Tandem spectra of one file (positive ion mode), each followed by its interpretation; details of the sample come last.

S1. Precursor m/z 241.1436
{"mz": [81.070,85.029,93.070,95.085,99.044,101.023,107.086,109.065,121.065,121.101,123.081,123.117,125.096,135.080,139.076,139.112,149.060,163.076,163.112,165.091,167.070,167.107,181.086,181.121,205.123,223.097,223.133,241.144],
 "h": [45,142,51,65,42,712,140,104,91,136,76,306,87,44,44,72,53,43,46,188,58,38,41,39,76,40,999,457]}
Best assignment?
Ion C13H21O4+, likely [M+H]+ of C13H20O4; structure open. Elutes at 272 s.
Annotated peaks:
- 241.144 C13H21O4+ precursor
- 223.133 C13H19O3+ (H2O lost)
- 205.123 C13H17O2+ (2 H2O lost)
- 181.086 C10H13O3+ (C3H8O lost)
- 167.070 C9H11O3+ (C4H10O lost)
- 165.091 C10H13O2+ (C3H8O2 lost)
- 163.112 C11H15O+ (C2H6O3 lost)
- 163.076 C10H11O2+ (C3H10O2 lost)
- 139.112 C9H15O+
- 139.076 C8H11O2+
- 135.080 C9H11O+
- 125.096 C8H13O+
- 123.117 C9H15+
- 123.081 C8H11O+
- 121.101 C9H13+
- 121.065 C8H9O+
- 109.065 C7H9O+
- 107.086 C8H11+
- 101.023 C4H5O3+
- 99.044 C5H7O2+
- 95.085 C7H11+
- 93.070 C7H9+
- 85.029 C4H5O2+
- 81.070 C6H9+

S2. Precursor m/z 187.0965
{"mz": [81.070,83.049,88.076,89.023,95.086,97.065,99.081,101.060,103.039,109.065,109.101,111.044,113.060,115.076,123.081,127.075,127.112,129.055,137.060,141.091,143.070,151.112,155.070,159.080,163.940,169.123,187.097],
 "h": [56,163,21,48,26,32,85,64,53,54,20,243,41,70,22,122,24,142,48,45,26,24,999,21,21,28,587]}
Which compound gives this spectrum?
The ion is C9H15O4+. Elutes at 271 s.
Annotated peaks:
- 187.097 C9H15O4+ precursor
- 155.070 C8H11O3+ (CH4O lost)
- 141.091 C8H13O2+ (CH2O2 lost)
- 137.060 C8H9O2+ (CH6O2 lost)
- 129.055 C6H9O3+ (C3H6O lost)
- 127.075 C7H11O2+ (C2H4O2 lost)
- 115.076 C6H11O2+ (C3H4O2 lost)
- 113.060 C6H9O2+ (C3H6O2 lost)
- 111.044 C6H7O2+ (C3H8O2 lost)
- 109.065 C7H9O+ (C2H6O3 lost)
- 103.039 C4H7O3+ (C5H8O lost)
- 101.060 C5H9O2+ (C4H6O2 lost)
- 99.081 C6H11O+ (C3H4O3 lost)
- 89.023 C3H5O3+ (C6H10O lost)
- 83.049 C5H7O+
- 81.070 C6H9+

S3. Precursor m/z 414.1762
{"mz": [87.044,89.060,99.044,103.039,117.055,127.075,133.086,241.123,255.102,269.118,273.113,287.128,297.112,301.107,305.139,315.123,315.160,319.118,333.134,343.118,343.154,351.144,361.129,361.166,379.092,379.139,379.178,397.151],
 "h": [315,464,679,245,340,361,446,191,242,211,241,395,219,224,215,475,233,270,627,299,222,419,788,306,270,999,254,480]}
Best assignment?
Ion C19H28NO9+, likely [M+NH4]+ of C19H24O9; structure open. Elutes at 272 s.
Annotated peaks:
- 397.151 C19H25O9+ (NH3 lost)
- 379.139 C19H23O8+ (H2O + NH3 lost)
- 361.129 C19H21O7+ (2 H2O + NH3 lost)
- 351.144 C18H23O7+ (CH5NO2 lost)
- 343.118 C19H19O6+ (H9NO3 lost)
- 333.134 C18H21O6+ (CH7NO3 lost)
- 319.118 C17H19O6+ (C2H9NO3 lost)
- 315.123 C18H19O5+ (CH9NO4 lost)
- 305.139 C17H21O5+
- 301.107 C17H17O5+
- 297.112 C18H17O4+
- 287.128 C17H19O4+
- 273.113 C16H17O4+
- 269.118 C17H17O3+
- 255.102 C16H15O3+
- 241.123 C16H17O2+
- 133.086 C6H13O3+
- 127.075 C7H11O2+
- 117.055 C5H9O3+
- 103.039 C4H7O3+
- 99.044 C5H7O2+
- 89.060 C4H9O2+
- 87.044 C4H7O2+

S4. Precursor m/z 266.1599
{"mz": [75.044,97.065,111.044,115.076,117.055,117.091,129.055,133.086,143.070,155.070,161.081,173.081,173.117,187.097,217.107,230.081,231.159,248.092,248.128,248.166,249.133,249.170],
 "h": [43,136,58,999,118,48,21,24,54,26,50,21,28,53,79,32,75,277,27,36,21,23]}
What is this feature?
Ion C11H24NO6+, likely [M+NH4]+ of C11H20O6; structure open. Elutes at 273 s.
Annotated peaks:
- 217.107 C10H17O5+ (CH7NO lost)
- 187.097 C9H15O4+ (C2H9NO2 lost)
- 161.081 C7H13O4+
- 143.070 C7H11O3+
- 117.091 C6H13O2+
- 117.055 C5H9O3+
- 115.076 C6H11O2+
- 111.044 C6H7O2+
- 97.065 C6H9O+
- 75.044 C3H7O2+

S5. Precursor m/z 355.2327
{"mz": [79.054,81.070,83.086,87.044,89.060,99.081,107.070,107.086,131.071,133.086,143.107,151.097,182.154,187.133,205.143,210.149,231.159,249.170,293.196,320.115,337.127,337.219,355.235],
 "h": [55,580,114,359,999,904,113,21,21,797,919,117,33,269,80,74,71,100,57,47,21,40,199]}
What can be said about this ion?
Ion C16H35O8+, likely [M+H]+ of C16H34O8; structure open. Likely class: Organooxygen compounds. Elutes at 274 s.
Structure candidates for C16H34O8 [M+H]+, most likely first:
- 0.15 CCC(CO)(COCCOCCO)COCCOCCOCCO (in silico)
- 0.85 something else
Annotated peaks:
- 355.235 C16H35O8+ precursor
- 293.196 C14H29O6+ (C2H6O2 lost)
- 249.170 C12H25O5+
- 205.143 C10H21O4+
- 187.133 C10H19O3+
- 151.097 C6H15O4+
- 143.107 C8H15O2+
- 133.086 C6H13O3+
- 107.070 C4H11O3+
- 99.081 C6H11O+
- 89.060 C4H9O2+
- 87.044 C4H7O2+
- 83.086 C6H11+
- 81.070 C6H9+
- 79.054 C6H7+

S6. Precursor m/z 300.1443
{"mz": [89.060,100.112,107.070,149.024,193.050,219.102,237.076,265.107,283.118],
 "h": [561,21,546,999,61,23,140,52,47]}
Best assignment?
Ion C14H22NO6+, likely [M+NH4]+ of C14H18O6; structure open. Elutes at 269 s.
Structure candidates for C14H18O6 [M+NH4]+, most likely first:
- 0.10 CCOC(=O)c1ccccc1C(=O)OCCOCCO
- 0.90 something else
Annotated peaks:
- 283.118 C14H19O6+ (NH3 lost)
- 265.107 C14H17O5+ (H2O + NH3 lost)
- 237.076 C12H13O5+ (C2H9NO lost)
- 149.024 C8H5O3+
- 107.070 C4H11O3+
- 89.060 C4H9O2+

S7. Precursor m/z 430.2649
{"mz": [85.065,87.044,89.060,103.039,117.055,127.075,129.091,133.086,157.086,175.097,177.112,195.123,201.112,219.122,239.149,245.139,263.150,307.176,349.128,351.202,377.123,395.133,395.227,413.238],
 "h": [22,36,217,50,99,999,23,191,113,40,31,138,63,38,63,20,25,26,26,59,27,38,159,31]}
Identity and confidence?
Ion C18H40NO10+, likely [M+NH4]+ of C18H36O10; structure open. Elutes at 271 s.
Annotated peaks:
- 395.227 C18H35O9+ (H2O + NH3 lost)
- 351.202 C16H31O8+ (C2H9NO2 lost)
- 239.149 C10H23O6+
- 201.112 C10H17O4+
- 195.123 C8H19O5+
- 157.086 C8H13O3+
- 133.086 C6H13O3+
- 127.075 C7H11O2+
- 117.055 C5H9O3+
- 103.039 C4H7O3+
- 89.060 C4H9O2+

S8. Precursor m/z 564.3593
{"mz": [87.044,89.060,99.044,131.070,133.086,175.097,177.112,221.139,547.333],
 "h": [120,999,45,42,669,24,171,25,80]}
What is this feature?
[M+NH4]+, C24H50O13, OCCOCCOCCOCCOCCOCCOCCOCCOCCOCCOCCOCCO, dodecaethylene glycol [level 2]. Elutes at 270 s.
Annotated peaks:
- 547.333 C24H51O13+ (NH3 lost)
- 221.139 C10H21O5+
- 177.112 C8H17O4+
- 175.097 C8H15O4+
- 133.086 C6H13O3+
- 131.070 C6H11O3+
- 89.060 C4H9O2+
- 87.044 C4H7O2+

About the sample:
Source given for the study: environmental samples
Mass spectrometer: Q Exactive
This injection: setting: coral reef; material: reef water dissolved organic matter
Dataset: Moorea2021 Diel PearlJam Recharge
Tags: Coral reefs, DOM
